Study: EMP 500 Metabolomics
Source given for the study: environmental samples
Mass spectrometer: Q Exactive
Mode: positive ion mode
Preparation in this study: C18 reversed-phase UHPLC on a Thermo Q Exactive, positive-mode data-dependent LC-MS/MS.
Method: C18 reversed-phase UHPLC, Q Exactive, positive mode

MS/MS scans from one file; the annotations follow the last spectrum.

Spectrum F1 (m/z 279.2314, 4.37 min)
very strong: 81.0701 [C6H9+] / 95.0856 [C7H11+]. strong: 67.0546 [C5H7+] / 109.1012 [C8H13+]. medium: 93.0699 [C7H9+] / 107.0855 [C8H11+] / 121.1012 [C9H13+] / 123.1168 [C9H15+] / 137.1325 [C10H17+] / 167.0856 / 173.1326 / 195.0805 / 223.0756 / 251.0703 / 279.2311 [C18H31O2+ precursor]. weak: 69.0702 [C5H9+] / 79.0546 [C6H7+] / 83.0857 [C6H11+] / 131.0854 [C10H11+] / 135.1170 [C10H15+] / 149.1327 [C11H17+] / 159.1170.
Spectrum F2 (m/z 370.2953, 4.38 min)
very strong: 81.0701 [C6H9+] / 95.0857 [C7H11+] / 109.1012 [C8H13+]. strong: 67.0547 [C5H7+] / 107.0856 [C8H11+] / 119.0857 [C9H11+] / 121.1012 [C9H13+] / 123.1171 [C9H15+] / 133.0652 [C9H9O+] / 353.2464. medium: 69.0704 [C5H9+] / 83.0860 [C6H11+] / 93.0701 [C7H9+] / 101.0709 / 125.0963 [C8H13O+] / 133.1012 [C10H13+] / 135.1170 [C10H15+] / 145.1010 [C11H13+] / 147.1165 [C11H15+] / 149.1326 [C11H17+] / 335.2017 / 351.2339.
Spectrum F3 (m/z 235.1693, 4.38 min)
very strong: 235.1694 [C15H23O2+ precursor]. medium: 57.0703 [C4H9+] / 179.1067 [C11H15O2+ (loss of C4H8)]. weak: 107.0854 / 121.1013 / 123.0441 [C7H7O2+] / 180.1099.
Spectrum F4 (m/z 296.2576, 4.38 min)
very strong: 81.0701 [C6H9+] / 95.0856 [C7H11+] / 109.1013 [C8H13+] / 279.2318 [C18H31O2+ (loss of NH3)]. strong: 57.0705 [C4H9+] / 67.0545 [C5H7+] / 69.0703 [C5H9+] / 83.0856 [C6H11+] / 93.0700 [C7H9+] / 107.0856 [C8H11+] / 121.1013 [C9H13+] / 123.1169 [C9H15+] / 135.1169 [C10H15+] / 149.1328 [C11H17+] / 153.1273 [C10H17O+] / 219.1170 / 234.1404 / 261.2209 [C18H29O+ (loss of H2O + NH3)]. medium: 71.0858 [C5H11+] / 97.1011 [C7H13+] / 119.0856 [C9H11+] / 233.2262 [C17H29+ (loss of CH5NO2)].
Spectrum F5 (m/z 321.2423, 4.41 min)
very strong: 321.2406 [C20H33O3+ precursor]. strong: 179.1432 [C12H19O+] / 303.2314 [C20H31O2+ (loss of H2O)]. medium: 81.0702 [C6H9+] / 95.0855 [C7H11+] / 107.0856 [C8H11+] / 109.0650 [C7H9O+] / 109.1012 [C8H13+] / 119.0857 [C9H11+] / 121.1014 [C9H13+] / 123.0807 [C8H11O+] / 151.1119 [C10H15O+] / 265.1800 [C16H25O3+ (loss of C4H8)]. weak: 69.0702 [C5H9+] / 93.0698 [C7H9+] / 133.1009 [C10H13+] / 135.1164 [C10H15+] / 145.1009 [C11H13+] / 147.1163 [C11H15+] / 149.1324 [C11H17+] / 285.2198 / 289.1785.
Spectrum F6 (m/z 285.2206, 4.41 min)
very strong: 191.1432 [C13H19O+ (loss of C7H10)] / 285.2213 [C20H29O+ precursor]. strong: 147.1169 [C11H15+]. medium: 69.0702 [C5H9+] / 81.0700 [C6H9+] / 95.0857 [C7H11+] / 105.0700 [C8H9+] / 107.0856 [C8H11+] / 109.1012 [C8H13+] / 119.0857 [C9H11+] / 121.1013 [C9H13+] / 133.1014 [C10H13+] / 135.1168 [C10H15+] / 145.1014 [C11H13+] / 149.1327 [C11H17+] / 159.1170 [C12H15+] / 173.1327 [C13H17+] / 199.1481 [C15H19+ (loss of C5H10O)] / 211.1488 [C16H19+ (loss of C4H10O)] / 241.1951 [C18H25+ (loss of C2H4O)] / 267.2110 [C20H27+ (loss of H2O)]. weak: 157.1014 [C12H13+].
Spectrum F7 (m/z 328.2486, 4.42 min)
very strong: 81.0701 [C6H9+] / 95.0856 [C7H11+] / 109.1014 [C8H13+] / 125.0962 [C8H13O+]. strong: 55.0550 [C4H7+] / 57.0707 [C4H9+] / 67.0546 [C5H7+] / 69.0703 [C5H9+] / 93.0701 [C7H9+] / 97.1018 [C7H13+] / 107.0856 [C8H11+] / 121.1015 [C9H13+] / 123.1173 [C9H15+] / 133.1010 [C10H13+] / 147.1173 [C11H15+] / 151.1122 [C10H15O+] / 165.1285 [C11H17O+] / 277.2166 / 283.2060 / 295.2266 / 311.1648 / 311.2012.
Spectrum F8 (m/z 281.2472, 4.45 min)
very strong: 69.0703 [C5H9+] / 83.0857 [C6H11+] / 97.1013 [C7H13+]. strong: 55.0548 [C4H7+] / 57.0704 [C4H9+] / 81.0701 [C6H9+] / 95.0857 [C7H11+] / 109.1014 [C8H13+] / 111.1170 [C8H15+] / 121.1013 [C9H13+] / 133.1013 [C10H13+] / 147.1170 [C11H15+] / 149.1328 [C11H17+] / 245.2270 [C18H29+ (loss of 2 H2O)] / 263.2368 [C18H31O+ (loss of H2O)]. medium: 67.0546 [C5H7+] / 93.0700 [C7H9+] / 107.0856 [C8H11+] / 119.0857 [C9H11+] / 123.1169 [C9H15+] / 135.1170 [C10H15+] / 161.1327.
Spectrum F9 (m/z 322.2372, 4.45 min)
very strong: 81.0701 [C6H9+] / 95.0857 [C7H11+] / 107.0857 [C8H11+] / 109.1015 [C8H13+] / 119.0856 [C9H11+]. strong: 69.0703 [C5H9+] / 71.0859 [C5H11+] / 83.0856 [C6H11+] / 93.0700 [C7H9+] / 105.0702 [C8H9+] / 121.1014 [C9H13+] / 123.0805 [C8H11O+] / 123.1169 [C9H15+] / 133.1013 [C10H13+] / 135.1170 [C10H15+] / 145.1018 [C11H13+] / 147.1171 [C11H15+] / 149.1326 [C11H17+] / 193.1225 [C12H17O2+] / 281.1908 / 303.2316 / 305.1542.
Spectrum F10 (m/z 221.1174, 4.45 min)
very strong: 161.0963 [C11H13O+ (loss of C2H4O2)] / 165.0550 [C9H9O3+ (loss of C4H8)] / 179.1073 [C11H15O2+ (loss of C2H2O)] / 221.1179 [C13H17O3+ precursor]. strong: 57.0703 [C4H9+]. medium: 133.1013 [C10H13+ (loss of C3H4O3)] / 137.0601 [C8H9O2+ (loss of C5H8O)] / 165.1277 [C11H17O+ (loss of C2O2)] / 175.1119 [C12H15O+ (loss of CH2O2)] / 203.1074 [C13H15O2+ (loss of H2O)]. weak: 69.0701 [C5H9+] / 81.0702 [C6H9+] / 90.9767 / 95.0858 [C7H11+] / 109.1013 [C8H13+] / 119.0853 [C9H11+] / 123.1170 [C9H15+ (loss of C4H2O3)] / 137.0970 [C9H13O+ (loss of C4H4O2)] / 147.1173 [C11H15+ (loss of C2H2O3)] / 153.9799 / 180.1105 / 193.1227 [C12H17O2+ (loss of CO)].
Spectrum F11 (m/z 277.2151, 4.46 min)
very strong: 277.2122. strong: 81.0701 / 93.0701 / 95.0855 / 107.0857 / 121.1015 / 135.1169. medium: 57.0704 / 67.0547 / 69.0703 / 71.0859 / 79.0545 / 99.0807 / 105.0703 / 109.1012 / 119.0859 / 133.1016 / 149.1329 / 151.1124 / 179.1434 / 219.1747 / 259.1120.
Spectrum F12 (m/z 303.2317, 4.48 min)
very strong: 147.1171 [C11H15+]. strong: 303.2302 [C20H31O2+ precursor]. medium: 55.0548 [C4H7+] / 91.0543 [C7H7+] / 105.0700 [C8H9+] / 107.0857 [C8H11+] / 109.1014 [C8H13+] / 119.0858 [C9H11+] / 145.1014 [C11H13+] / 285.2211 [C20H29O+ (loss of H2O)]. weak: 69.0703 [C5H9+] / 81.0702 [C6H9+] / 93.0700 [C7H9+] / 95.0857 [C7H11+] / 121.1014 [C9H13+] / 123.1168 [C9H15+] / 125.0964 [C8H13O+] / 143.1069 [C8H15O2+] / 148.1205 / 157.1016 [C12H13+] / 159.1172 [C12H15+] / 199.1483 [C15H19+].
Spectrum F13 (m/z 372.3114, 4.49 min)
very strong: 81.0701 [C6H9+] / 109.1013 [C8H13+] / 123.1172 [C9H15+]. strong: 69.0704 [C5H9+] / 89.0599 / 95.0855 [C7H11+] / 107.0856 [C8H11+] / 121.1014 [C9H13+] / 135.1171 [C10H15+]. medium: 55.0550 [C4H7+] / 57.0705 [C4H9+] / 67.0547 [C5H7+] / 83.0859 [C6H11+] / 93.0702 [C7H9+] / 97.1017 [C7H13+] / 133.1014 [C10H13+] / 138.1280 / 145.1015 [C11H13+] / 147.1173 [C11H15+] / 149.1331 [C11H17+] / 337.2161 / 355.2287.
Spectrum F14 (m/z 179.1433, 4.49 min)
very strong: 73.0288 / 81.0701 [C6H9+ (loss of C6H10O)] / 179.1423 [C12H19O+ precursor]. strong: 56.9653 / 67.0547 [C5H7+] / 79.0546 [C6H7+] / 91.0542 [C7H7+ (loss of C5H12O)] / 93.0700 [C7H9+ (loss of C5H10O)] / 95.0858 [C7H11+ (loss of C5H8O)] / 119.0494 / 119.0857 [C9H11+ (loss of C3H8O)] / 133.1015 [C10H13+ (loss of C2H6O)]. medium: 58.0658 / 83.0858 [C6H11+ (loss of C6H8O)] / 97.0648 [C6H9O+ (loss of C6H10)] / 105.0698 [C8H9+ (loss of C4H10O)] / 109.1013 [C8H13+ (loss of C4H6O)] / 138.1024 / 161.1329 [C12H17+ (loss of H2O)]. weak: 83.0496 [C5H7O+ (loss of C7H12)] / 95.0491 [C6H7O+ (loss of C6H12)] / 155.9750.
Spectrum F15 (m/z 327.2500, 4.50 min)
very strong: 81.0701 [C6H9+] / 95.0857 [C7H11+] / 109.1014 [C8H13+] / 277.2165 [C18H29O2+ (loss of CH6O2)] / 295.2268 [C18H31O3+ (loss of CH4O)]. strong: 57.0704 [C4H9+] / 67.0547 [C5H7+] / 69.0702 [C5H9+] / 83.0858 [C6H11+] / 89.0600 / 93.0700 [C7H9+] / 97.1014 [C7H13+] / 107.0857 [C8H11+] / 111.0806 [C7H11O+] / 119.0857 [C9H11+] / 121.1012 [C9H13+] / 123.1168 [C9H15+] / 133.1015 [C10H13+] / 135.1170 [C10H15+] / 179.1434 [C12H19O+] / 227.1073 / 309.1854.
Spectrum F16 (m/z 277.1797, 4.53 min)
very strong: 235.1696 [C15H23O2+ (loss of C2H2O)] / 277.1799 [C17H25O3+ precursor]. medium: 57.0704 [C4H9+] / 93.0700 [C7H9+] / 179.1068 [C11H15O2+ (loss of C6H10O)]. weak: 55.0548 / 67.0546 [C5H7+] / 69.0703 [C5H9+] / 79.0545 [C6H7+] / 81.0337 [C5H5O+] / 81.0702 [C6H9+] / 95.0493 [C6H7O+] / 95.0856 [C7H11+] / 107.0856 [C8H11+] / 109.1015 [C8H13+] / 121.1015 [C9H13+] / 133.1012 [C10H13+] / 147.1170 [C11H15+] / 151.1119 [C10H15O+] / 161.1324 [C12H17+] / 236.1731 / 249.0544.
Spectrum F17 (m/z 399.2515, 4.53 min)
very strong: 57.0704 [C4H9+ from *CCCC] / 199.0732 [C6H16O5P+]. strong: 55.0548 [C4H7+] / 83.0858 [C6H11+] / 101.0963 [C6H13O+ from *CCOCCCC] / 299.1616 [C12H28O6P+ from *OP(=O)(OCCOCCCC)OCCOCCCC]. medium: 98.9843 [H4O4P+] / 143.0106 [C2H8O5P+] / 399.2495 [C18H40O7P+ precursor]. weak: 59.0496 [C3H7O+] / 71.0859 / 81.0701 / 89.0598 [C4H9O2+] / 95.0857 / 97.0760 / 109.1012 / 119.0857 [C9H11+] / 121.1011 / 125.0001 [C2H6O4P+] / 200.0763 / 243.0996 / 300.1652.
Spectrum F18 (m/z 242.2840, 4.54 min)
very strong: 242.2844 [C16H36N+ precursor]. strong: 57.0704 [C4H9+] / 71.0859 [C5H11+]. medium: 85.1013 [C6H13+]. weak: 69.0704 [C5H9+] / 81.0702 / 95.0857 / 105.0700 / 123.1169 / 145.1013.
Spectrum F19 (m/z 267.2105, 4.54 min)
very strong: 267.2107 [C20H27+ precursor]. medium: 105.0700 [C8H9+] / 197.1327 [C15H17+ (loss of C5H10)] / 211.1484 [C16H19+ (loss of C4H8)]. weak: 81.0701 [C6H9+] / 93.0700 [C7H9+] / 95.0856 [C7H11+] / 107.0856 [C8H11+] / 109.1012 [C8H13+] / 119.0857 [C9H11+] / 131.0857 [C10H11+] / 145.1012 [C11H13+] / 149.1325 [C11H17+] / 155.0857 [C12H11+] / 157.1013 [C12H13+] / 159.1172 [C12H15+] / 169.1013 [C13H13+ (loss of C7H14)] / 171.1169 [C13H15+ (loss of C7H12)] / 173.1326 [C13H17+ (loss of C7H10)] / 183.1169 [C14H15+ (loss of C6H12)] / 187.1484 [C14H19+ (loss of C6H8)] / 225.1641 [C17H21+ (loss of C3H6)].
Spectrum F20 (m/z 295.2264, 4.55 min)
very strong: 151.1119 [C10H15O+] / 277.2160 [C18H29O2+ (loss of H2O)]. strong: 67.0546 [C5H7+] / 69.0702 [C5H9+] / 79.0545 [C6H7+] / 81.0337 [C5H5O+] / 81.0701 [C6H9+] / 93.0700 [C7H9+] / 95.0492 [C6H7O+] / 95.0856 [C7H11+] / 107.0856 [C8H11+] / 109.1013 [C8H13+] / 133.1014 [C10H13+] / 278.2195. medium: 83.0857 [C6H11+] / 91.0542 [C7H7+] / 105.0700 [C8H9+] / 121.1013 [C9H13+] / 135.1169 [C10H15+] / 147.1170 [C11H15+] / 152.1152 / 161.1329 [C12H17+].

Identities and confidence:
F1 (279.2314): Composition C18H31O2+; not identified further. Class: Fatty Acyls. Confidence 1.00.
F2 (370.2953): Ion C21H40NO4+, likely [M+NH4]+ of C21H36O4; structure open.
F3 (235.1693): Composition C15H23O2+; not identified further.
F4 (296.2576): Composition C18H34NO2+; not identified further.
F5 (321.2423): Composition C20H33O3+; not identified further.
F6 (285.2206): Composition C20H29O+; not identified further.
F7 (328.2486): Composition C18H34NO4+; not identified further. Class: Fatty Acyls. Confidence 1.00.
F8 (281.2472): Composition C18H33O2+; not identified further. Class: Fatty Acyls.
F9 (322.2372): Composition C19H32NO3+; not identified further. Confidence 0.99.
F10 (221.1174): Composition C13H17O3+; not identified further.
F11 (277.2151): Not annotated.
F12 (303.2317): Composition C20H31O2+; not identified further.
F13 (372.3114): Composition C21H42NO4+; not identified further. Class: Fatty Acyls.
F14 (179.1433): Composition C12H19O+; not identified further. Possibly formed in the source. Confidence 1.00.
F15 (327.2500): Ion C19H35O4+, likely [M+H]+ of C19H34O4; structure open. Class: Fatty Acyls.
F16 (277.1797): Composition C17H25O3+; not identified further.
F17 (399.2515): Best structure, with high confidence: Tri(butoxyethyl)phosphate, CCCCOCCOP(=O)(OCCOCCCC)OCCOCCCC (C18H39O7P, [M+H]+). Class: Organic phosphoric acids and derivatives.
Candidates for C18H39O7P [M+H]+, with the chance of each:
96% Tri(butoxyethyl)phosphate, CCCCOCCOP(=O)(OCCOCCCC)OCCOCCCC
4% not listed
F18 (242.2840): Composition C16H36N+; not identified further. Class: Organonitrogen compounds.
F19 (267.2105): Composition C20H27+; not identified further.
F20 (295.2264): Composition C18H31O3+; not identified further. Class: Fatty Acyls.
